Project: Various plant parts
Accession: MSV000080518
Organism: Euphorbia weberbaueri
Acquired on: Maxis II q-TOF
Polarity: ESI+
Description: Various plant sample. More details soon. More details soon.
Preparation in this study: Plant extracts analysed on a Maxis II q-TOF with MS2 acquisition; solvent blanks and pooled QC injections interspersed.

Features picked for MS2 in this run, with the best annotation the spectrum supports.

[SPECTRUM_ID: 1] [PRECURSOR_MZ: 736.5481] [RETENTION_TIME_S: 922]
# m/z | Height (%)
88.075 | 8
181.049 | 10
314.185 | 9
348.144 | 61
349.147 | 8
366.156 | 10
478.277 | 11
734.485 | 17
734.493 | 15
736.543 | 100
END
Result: Unassigned.

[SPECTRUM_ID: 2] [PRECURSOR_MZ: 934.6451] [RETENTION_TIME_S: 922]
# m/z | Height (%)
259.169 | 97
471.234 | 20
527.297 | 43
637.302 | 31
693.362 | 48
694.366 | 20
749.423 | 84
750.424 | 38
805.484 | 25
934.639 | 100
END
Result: No confident match or formula.

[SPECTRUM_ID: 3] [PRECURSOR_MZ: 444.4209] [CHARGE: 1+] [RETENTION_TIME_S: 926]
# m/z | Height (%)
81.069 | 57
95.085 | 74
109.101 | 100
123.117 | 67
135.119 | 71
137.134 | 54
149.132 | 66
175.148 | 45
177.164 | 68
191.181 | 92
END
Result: Composition C30H54NO+; not identified further. Likely class: Prenol lipids. (p = 1.00)

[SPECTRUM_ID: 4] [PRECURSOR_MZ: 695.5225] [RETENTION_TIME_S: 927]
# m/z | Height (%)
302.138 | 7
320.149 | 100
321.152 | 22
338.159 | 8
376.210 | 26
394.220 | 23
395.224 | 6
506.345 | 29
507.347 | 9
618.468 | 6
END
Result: No annotation.

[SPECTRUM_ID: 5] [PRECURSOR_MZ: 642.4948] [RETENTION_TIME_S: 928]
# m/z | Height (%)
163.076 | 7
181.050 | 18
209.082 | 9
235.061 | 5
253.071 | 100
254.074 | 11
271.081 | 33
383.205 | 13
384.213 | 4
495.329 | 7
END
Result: Not annotated.

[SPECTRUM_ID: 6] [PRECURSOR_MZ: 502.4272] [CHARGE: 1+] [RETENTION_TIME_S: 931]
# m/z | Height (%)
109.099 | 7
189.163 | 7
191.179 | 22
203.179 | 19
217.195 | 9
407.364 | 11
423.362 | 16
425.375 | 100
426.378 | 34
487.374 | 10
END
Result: C32H56NO3+; most likely C32H52O3 as [M+NH4]+. No structure assigned. Likely class: Prenol lipids. (p = 0.95)

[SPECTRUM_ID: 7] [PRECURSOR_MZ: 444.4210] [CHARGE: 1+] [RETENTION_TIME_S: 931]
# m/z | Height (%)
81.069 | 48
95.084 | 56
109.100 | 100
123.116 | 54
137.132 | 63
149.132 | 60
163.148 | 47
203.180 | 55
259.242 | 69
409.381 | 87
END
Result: C30H54NO+; most likely C30H50O as [M+NH4]+. No structure assigned. (p = 0.95).
Possible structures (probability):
2,3-Oxidosqualene, CC(C)=CCCC(C)=CCCC(C)=CCCC=C(C)CCC=C(C)CCC1OC1(C)C as [M+NH4]+ (0.18)
C=CC(C)(O)CCC=C(C)CCC=C(C)CCC=C(C)CCC=C(C)CCC=C(C)C as [M+NH4]+ (0.04)
12-hydroxysqualene, CC(C)=CCCC(C)=CCCC(C)=CCC(O)C=C(C)CCC=C(C)CCC=C(C)C as [M+NH4]+ (0.03)
CC(C)=CCCC(C)(O)C1CCC2(C)C1CCC1C3(C)CCC(N)C(C)(C)C3CCC12C as [M+H]+ (0.03)
something else (0.72)

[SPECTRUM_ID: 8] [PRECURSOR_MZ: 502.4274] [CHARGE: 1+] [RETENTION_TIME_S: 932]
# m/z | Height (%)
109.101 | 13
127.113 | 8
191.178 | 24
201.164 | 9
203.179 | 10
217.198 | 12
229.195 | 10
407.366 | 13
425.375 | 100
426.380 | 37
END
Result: C32H56NO3+; most likely C32H52O3 as [M+NH4]+. No structure assigned. Likely class: Prenol lipids. (p = 0.95)

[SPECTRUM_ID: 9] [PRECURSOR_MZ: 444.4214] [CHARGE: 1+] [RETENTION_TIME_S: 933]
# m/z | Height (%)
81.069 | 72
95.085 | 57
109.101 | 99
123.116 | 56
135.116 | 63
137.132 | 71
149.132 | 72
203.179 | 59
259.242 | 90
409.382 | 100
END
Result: C30H54NO+; most likely C30H50O as [M+NH4]+. No structure assigned. (p = 0.95).
Possible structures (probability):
2,3-Oxidosqualene, CC(C)=CCCC(C)=CCCC(C)=CCCC=C(C)CCC=C(C)CCC1OC1(C)C as [M+NH4]+ (0.18)
C=CC(C)(O)CCC=C(C)CCC=C(C)CCC=C(C)CCC=C(C)CCC=C(C)C as [M+NH4]+ (0.04)
12-hydroxysqualene, CC(C)=CCCC(C)=CCCC(C)=CCC(O)C=C(C)CCC=C(C)CCC=C(C)C as [M+NH4]+ (0.03)
CC(C)=CCCC(C)(O)C1CCC2(C)C1CCC1C3(C)CCC(N)C(C)(C)C3CCC12C as [M+H]+ (0.03)
something else (0.72)

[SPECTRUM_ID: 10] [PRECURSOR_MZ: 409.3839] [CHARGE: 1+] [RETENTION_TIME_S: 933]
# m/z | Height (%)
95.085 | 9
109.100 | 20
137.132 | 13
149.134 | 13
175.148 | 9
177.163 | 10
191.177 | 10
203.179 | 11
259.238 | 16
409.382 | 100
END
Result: Composition C30H49+; not identified further. (p = 1.00)

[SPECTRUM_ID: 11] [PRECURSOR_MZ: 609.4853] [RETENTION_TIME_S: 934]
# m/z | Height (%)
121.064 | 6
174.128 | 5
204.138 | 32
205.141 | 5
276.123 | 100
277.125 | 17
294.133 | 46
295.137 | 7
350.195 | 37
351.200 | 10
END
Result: Unknown.

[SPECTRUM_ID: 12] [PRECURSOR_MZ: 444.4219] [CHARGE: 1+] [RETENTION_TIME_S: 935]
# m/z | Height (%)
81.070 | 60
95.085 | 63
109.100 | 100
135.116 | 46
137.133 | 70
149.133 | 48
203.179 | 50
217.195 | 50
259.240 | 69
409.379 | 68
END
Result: C30H54NO+; most likely C30H50O as [M+NH4]+. No structure assigned. (p = 0.95).
Possible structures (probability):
2,3-Oxidosqualene, CC(C)=CCCC(C)=CCCC(C)=CCCC=C(C)CCC=C(C)CCC1OC1(C)C as [M+NH4]+ (0.18)
C=CC(C)(O)CCC=C(C)CCC=C(C)CCC=C(C)CCC=C(C)CCC=C(C)C as [M+NH4]+ (0.04)
12-hydroxysqualene, CC(C)=CCCC(C)=CCCC(C)=CCC(O)C=C(C)CCC=C(C)CCC=C(C)C as [M+NH4]+ (0.03)
CC(C)=CCCC(C)(O)C1CCC2(C)C1CCC1C3(C)CCC(N)C(C)(C)C3CCC12C as [M+H]+ (0.03)
something else (0.72)

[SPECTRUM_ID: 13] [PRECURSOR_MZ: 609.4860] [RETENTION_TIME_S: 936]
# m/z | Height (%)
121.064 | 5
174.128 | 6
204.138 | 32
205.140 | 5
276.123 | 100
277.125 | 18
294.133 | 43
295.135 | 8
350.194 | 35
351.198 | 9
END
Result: No confident match or formula.

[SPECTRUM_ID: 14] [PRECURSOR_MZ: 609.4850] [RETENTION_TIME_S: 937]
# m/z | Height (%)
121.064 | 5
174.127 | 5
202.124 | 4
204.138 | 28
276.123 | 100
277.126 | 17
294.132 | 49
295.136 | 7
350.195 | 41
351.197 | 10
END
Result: No annotation.

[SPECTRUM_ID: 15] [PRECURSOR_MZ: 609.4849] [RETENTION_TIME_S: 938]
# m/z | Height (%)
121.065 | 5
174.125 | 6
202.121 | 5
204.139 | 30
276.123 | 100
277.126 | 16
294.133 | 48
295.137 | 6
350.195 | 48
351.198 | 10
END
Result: No confident match or formula.

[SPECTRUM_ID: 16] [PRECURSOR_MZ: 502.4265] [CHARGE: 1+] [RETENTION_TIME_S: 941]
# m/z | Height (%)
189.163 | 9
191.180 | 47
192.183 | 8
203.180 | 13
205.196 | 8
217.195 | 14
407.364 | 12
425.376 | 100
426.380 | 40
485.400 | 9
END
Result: C32H56NO3+; most likely C32H52O3 as [M+NH4]+. No structure assigned. (p = 0.96)

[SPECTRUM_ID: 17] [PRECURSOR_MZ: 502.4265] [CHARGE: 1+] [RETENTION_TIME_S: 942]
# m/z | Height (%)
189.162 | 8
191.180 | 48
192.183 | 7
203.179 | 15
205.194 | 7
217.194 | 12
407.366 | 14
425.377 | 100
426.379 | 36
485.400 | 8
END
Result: C32H56NO3+; most likely C32H52O3 as [M+NH4]+. No structure assigned. (p = 0.97)

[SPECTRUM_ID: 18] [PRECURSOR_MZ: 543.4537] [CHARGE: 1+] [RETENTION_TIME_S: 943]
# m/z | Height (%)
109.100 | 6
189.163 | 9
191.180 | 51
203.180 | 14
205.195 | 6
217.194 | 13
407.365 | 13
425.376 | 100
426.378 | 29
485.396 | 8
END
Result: Composition C34H59N2O3+; not identified further. Another ion of the same compound would help confirm this. (p = 0.93)

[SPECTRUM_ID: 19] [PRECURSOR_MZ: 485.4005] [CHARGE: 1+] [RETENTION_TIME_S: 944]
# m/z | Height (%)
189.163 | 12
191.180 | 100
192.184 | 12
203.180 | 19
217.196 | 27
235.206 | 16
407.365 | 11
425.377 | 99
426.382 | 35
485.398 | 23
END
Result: C32H53O3+; most likely C32H52O3 as [M+H]+. No structure assigned. Likely class: Prenol lipids. (p = 0.99)

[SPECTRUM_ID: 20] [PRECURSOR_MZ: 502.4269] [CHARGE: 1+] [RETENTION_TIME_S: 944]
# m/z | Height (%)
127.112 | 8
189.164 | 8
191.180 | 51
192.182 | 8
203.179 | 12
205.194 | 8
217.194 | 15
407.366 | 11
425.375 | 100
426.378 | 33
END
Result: C32H56NO3+; most likely C32H52O3 as [M+NH4]+. No structure assigned. Likely class: Prenol lipids. (p = 0.97)

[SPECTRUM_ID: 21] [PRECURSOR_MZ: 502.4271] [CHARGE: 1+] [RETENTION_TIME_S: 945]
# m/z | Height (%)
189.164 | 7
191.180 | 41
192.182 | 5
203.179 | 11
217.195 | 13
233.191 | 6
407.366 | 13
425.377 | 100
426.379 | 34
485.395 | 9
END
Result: C32H56NO3+; most likely C32H52O3 as [M+NH4]+. No structure assigned. (p = 0.97)

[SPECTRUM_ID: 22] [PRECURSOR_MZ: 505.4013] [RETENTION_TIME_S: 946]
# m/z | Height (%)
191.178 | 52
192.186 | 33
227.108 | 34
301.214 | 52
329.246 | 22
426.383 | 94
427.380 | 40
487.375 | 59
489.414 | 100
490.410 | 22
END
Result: Unknown.

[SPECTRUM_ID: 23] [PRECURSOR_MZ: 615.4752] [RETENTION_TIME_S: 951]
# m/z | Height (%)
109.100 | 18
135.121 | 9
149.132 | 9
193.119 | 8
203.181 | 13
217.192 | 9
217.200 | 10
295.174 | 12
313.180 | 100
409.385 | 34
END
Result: Unknown.

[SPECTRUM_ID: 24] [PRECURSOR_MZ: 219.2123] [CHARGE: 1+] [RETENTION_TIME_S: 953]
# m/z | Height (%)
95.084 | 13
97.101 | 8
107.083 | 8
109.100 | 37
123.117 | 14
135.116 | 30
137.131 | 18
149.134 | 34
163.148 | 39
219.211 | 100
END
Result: Composition C16H27+; not identified further. (p = 1.00)

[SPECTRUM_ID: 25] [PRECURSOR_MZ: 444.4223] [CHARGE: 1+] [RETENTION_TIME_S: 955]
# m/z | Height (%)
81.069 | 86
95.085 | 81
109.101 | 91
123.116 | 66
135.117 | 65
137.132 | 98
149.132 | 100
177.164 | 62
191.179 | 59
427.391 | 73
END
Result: Composition C30H54NO+; not identified further. Likely class: Prenol lipids. (p = 1.00).
Possible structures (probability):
2,3-Oxidosqualene, CC(C)=CCCC(C)=CCCC(C)=CCCC=C(C)CCC=C(C)CCC1OC1(C)C as [M+NH4]+ (0.26)
CC(C)=CCCC(C)(O)C1CCC2(C)C1CCC1C3(C)CCC(N)C(C)(C)C3CCC12C as [M+H]+ (0.04)
something else (0.70)

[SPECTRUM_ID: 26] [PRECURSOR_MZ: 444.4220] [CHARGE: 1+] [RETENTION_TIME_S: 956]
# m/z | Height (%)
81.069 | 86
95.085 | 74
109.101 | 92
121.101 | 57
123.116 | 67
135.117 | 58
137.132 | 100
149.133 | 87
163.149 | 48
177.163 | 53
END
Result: C30H54NO+; most likely C30H50O as [M+NH4]+. No structure assigned. (p = 0.93).
Possible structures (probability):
2,3-Oxidosqualene, CC(C)=CCCC(C)=CCCC(C)=CCCC=C(C)CCC=C(C)CCC1OC1(C)C as [M+NH4]+ (0.18)
C=CC(C)(O)CCC=C(C)CCC=C(C)CCC=C(C)CCC=C(C)CCC=C(C)C as [M+NH4]+ (0.04)
12-hydroxysqualene, CC(C)=CCCC(C)=CCCC(C)=CCC(O)C=C(C)CCC=C(C)CCC=C(C)C as [M+NH4]+ (0.03)
CC(C)=CCCC(C)(O)C1CCC2(C)C1CCC1C3(C)CCC(N)C(C)(C)C3CCC12C as [M+H]+ (0.03)
something else (0.72)

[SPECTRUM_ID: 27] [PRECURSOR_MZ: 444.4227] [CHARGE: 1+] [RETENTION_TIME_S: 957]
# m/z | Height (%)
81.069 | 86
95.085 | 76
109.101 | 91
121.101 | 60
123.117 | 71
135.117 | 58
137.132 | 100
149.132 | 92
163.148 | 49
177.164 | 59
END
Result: Composition C30H54NO+; not identified further. Likely class: Prenol lipids. (p = 1.00).
Possible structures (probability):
2,3-Oxidosqualene, CC(C)=CCCC(C)=CCCC(C)=CCCC=C(C)CCC=C(C)CCC1OC1(C)C as [M+NH4]+ (0.26)
CC(C)=CCCC(C)(O)C1CCC2(C)C1CCC1C3(C)CCC(N)C(C)(C)C3CCC12C as [M+H]+ (0.04)
something else (0.70)

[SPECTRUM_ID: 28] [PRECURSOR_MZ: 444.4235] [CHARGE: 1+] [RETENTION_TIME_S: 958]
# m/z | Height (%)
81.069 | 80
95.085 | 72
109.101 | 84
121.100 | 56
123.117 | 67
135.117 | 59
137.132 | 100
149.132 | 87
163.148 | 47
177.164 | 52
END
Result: Composition C30H54NO+; not identified further. Likely class: Prenol lipids. (p = 1.00).
Possible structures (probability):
2,3-Oxidosqualene, CC(C)=CCCC(C)=CCCC(C)=CCCC=C(C)CCC=C(C)CCC1OC1(C)C as [M+NH4]+ (0.26)
CC(C)=CCCC(C)(O)C1CCC2(C)C1CCC1C3(C)CCC(N)C(C)(C)C3CCC12C as [M+H]+ (0.04)
something else (0.70)

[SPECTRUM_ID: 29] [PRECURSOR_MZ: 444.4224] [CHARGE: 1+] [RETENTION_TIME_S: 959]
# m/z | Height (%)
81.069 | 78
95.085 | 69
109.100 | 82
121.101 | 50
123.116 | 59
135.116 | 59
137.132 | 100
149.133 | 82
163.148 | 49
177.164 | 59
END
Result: Composition C30H54NO+; not identified further. Likely class: Prenol lipids. (p = 1.00).
Possible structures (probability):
2,3-Oxidosqualene, CC(C)=CCCC(C)=CCCC(C)=CCCC=C(C)CCC=C(C)CCC1OC1(C)C as [M+NH4]+ (0.26)
CC(C)=CCCC(C)(O)C1CCC2(C)C1CCC1C3(C)CCC(N)C(C)(C)C3CCC12C as [M+H]+ (0.04)
something else (0.70)

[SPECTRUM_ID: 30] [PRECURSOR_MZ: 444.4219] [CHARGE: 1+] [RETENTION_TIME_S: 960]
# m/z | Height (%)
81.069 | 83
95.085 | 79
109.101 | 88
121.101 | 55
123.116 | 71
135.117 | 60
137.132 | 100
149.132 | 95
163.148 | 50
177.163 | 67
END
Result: Composition C30H54NO+; not identified further. Likely class: Prenol lipids. (p = 1.00).
Possible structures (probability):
2,3-Oxidosqualene, CC(C)=CCCC(C)=CCCC(C)=CCCC=C(C)CCC=C(C)CCC1OC1(C)C as [M+NH4]+ (0.26)
CC(C)=CCCC(C)(O)C1CCC2(C)C1CCC1C3(C)CCC(N)C(C)(C)C3CCC12C as [M+H]+ (0.04)
something else (0.70)

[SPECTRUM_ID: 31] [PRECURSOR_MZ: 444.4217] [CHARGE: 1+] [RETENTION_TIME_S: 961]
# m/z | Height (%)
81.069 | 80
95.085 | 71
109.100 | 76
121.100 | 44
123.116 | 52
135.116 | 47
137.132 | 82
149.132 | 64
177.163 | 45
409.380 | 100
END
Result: C30H54NO+; most likely C30H50O as [M+NH4]+. No structure assigned. (p = 0.93).
Possible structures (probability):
2,3-Oxidosqualene, CC(C)=CCCC(C)=CCCC(C)=CCCC=C(C)CCC=C(C)CCC1OC1(C)C as [M+NH4]+ (0.18)
C=CC(C)(O)CCC=C(C)CCC=C(C)CCC=C(C)CCC=C(C)CCC=C(C)C as [M+NH4]+ (0.04)
12-hydroxysqualene, CC(C)=CCCC(C)=CCCC(C)=CCC(O)C=C(C)CCC=C(C)CCC=C(C)C as [M+NH4]+ (0.03)
CC(C)=CCCC(C)(O)C1CCC2(C)C1CCC1C3(C)CCC(N)C(C)(C)C3CCC12C as [M+H]+ (0.03)
something else (0.72)

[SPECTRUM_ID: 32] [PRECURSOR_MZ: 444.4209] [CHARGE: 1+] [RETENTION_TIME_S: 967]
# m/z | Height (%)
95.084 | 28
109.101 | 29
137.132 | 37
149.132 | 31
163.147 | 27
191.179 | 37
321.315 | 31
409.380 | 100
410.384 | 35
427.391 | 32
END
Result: C30H54NO+; most likely C30H50O as [M+NH4]+. No structure assigned. (p = 0.88)

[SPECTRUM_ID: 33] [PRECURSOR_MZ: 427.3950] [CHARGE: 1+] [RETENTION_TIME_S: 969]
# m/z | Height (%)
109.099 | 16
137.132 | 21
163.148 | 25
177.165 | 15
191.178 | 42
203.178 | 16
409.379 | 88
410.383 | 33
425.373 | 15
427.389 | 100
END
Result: C30H51O+; most likely C30H50O as [M+H]+. No structure assigned. (p = 0.92).
Possible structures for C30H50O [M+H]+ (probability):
cycloartenol, CC(C)=CCCC(C)C1CCC2(C)C3CCC4C(C)(C)C(O)CCC45CC35CCC12C (0.30)
lanosterol, CC(C)=CCCC(C)C1CCC2(C)C3=C(CCC12C)C1(C)CCC(O)C(C)(C)C1CC3 (0.11)
Simiarenol, CC(C)C1CCC2C1(C)CCC1(C)C3CC=C4C(CCC(O)C4(C)C)C3(C)CCC21C (0.07)
cucurbitadienol, CC(C)=CCCC(C)C1CCC2(C)C3CC=C4C(CCC(O)C4(C)C)C3(C)CCC12C (0.07)
something else (0.45)

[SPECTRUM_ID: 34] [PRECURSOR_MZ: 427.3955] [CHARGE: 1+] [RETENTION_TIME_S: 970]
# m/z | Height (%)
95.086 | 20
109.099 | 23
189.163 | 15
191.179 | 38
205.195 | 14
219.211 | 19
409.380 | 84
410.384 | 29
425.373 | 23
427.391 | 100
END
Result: C30H51O+; most likely C30H50O as [M+H]+. No structure assigned. Likely class: Prenol lipids. (p = 0.94)

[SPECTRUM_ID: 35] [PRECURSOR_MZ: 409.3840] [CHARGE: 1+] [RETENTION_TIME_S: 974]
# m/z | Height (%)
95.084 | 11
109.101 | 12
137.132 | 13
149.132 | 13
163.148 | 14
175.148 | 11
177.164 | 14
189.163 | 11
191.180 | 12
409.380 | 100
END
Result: Composition C30H49+; not identified further. (p = 1.00)

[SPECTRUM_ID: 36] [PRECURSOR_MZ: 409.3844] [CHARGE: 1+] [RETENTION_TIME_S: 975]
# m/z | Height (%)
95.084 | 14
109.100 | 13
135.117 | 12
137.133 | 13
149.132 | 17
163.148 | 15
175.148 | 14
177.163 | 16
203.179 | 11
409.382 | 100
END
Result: Composition C30H49+; not identified further. (p = 0.95)

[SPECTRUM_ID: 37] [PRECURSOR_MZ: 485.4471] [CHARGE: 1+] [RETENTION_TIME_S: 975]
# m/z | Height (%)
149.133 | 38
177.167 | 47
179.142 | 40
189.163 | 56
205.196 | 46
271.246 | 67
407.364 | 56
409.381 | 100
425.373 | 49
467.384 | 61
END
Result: Composition C32H57N2O+; not identified further. Another ion of the same compound would help confirm this. (p = 0.90)

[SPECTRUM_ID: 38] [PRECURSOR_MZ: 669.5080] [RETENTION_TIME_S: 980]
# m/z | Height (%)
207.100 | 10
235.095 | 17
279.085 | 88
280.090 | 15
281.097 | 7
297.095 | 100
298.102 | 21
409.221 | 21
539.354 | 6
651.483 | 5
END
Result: Unassigned.
